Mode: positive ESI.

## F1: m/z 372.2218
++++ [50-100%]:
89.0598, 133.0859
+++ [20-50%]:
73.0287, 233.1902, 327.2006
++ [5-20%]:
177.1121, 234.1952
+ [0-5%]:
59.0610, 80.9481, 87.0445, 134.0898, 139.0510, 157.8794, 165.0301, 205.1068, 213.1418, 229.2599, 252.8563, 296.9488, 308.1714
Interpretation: Fragment formulas: 133.0859 C6H13O3+, 89.0598 C4H9O2+, 73.0287 C3H5O2+. Ion C15H34NO9+, likely [M+NH4]+ of C15H30O9; structure open. RT = 3.4 min.
Chance of each structure for C15H30O9 [M+NH4]+: O=COCCOCCOCCOCCOCCOCCOCCO (in silico) (22%); O=C(O)CCOCCOCCOCCOCCOCCOCCO (5%); other (73%)

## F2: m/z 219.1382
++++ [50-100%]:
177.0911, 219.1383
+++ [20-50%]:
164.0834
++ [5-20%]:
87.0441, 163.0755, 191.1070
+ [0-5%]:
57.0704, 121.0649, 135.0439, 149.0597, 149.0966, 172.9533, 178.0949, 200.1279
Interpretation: Fragments: 191.1070 C12H15O2+, 177.0911 C11H13O2+, 163.0755 C10H11O2+, 121.0649 C8H9O+, 87.0441 C4H7O2+. Tentative composition C14H19O2+. RT = 3.4 min.
Chance of each structure for C14H18O2 [M+H]+: 2,2,7,7-tetramethyl-3,6-dihydrofuro[3,2-g][1]benzofuran, CC1(C)Cc2ccc3c(c2O1)OC(C)(C)C3 (22%); 2,2-dimethyl-7-(2-methylprop-2-enoxy)-3H-1-benzofuran, C=C(C)COc1cccc2c1OC(C)(C)C2 (7%); other (71%)

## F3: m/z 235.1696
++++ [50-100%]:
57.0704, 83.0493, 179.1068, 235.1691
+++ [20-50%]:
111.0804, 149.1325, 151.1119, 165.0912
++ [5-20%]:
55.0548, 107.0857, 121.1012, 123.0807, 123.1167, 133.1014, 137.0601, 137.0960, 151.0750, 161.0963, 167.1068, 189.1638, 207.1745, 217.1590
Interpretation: Ion formula C15H23O2+; adduct and structure open. RT = 3.4 min

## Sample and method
Source given for the study: environmental samples
Acquired on: Q Exactive
Preparation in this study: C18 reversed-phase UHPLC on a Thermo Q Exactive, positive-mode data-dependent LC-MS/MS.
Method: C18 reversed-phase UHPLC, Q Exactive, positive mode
Title: EMP 500 Metabolomics
Keywords: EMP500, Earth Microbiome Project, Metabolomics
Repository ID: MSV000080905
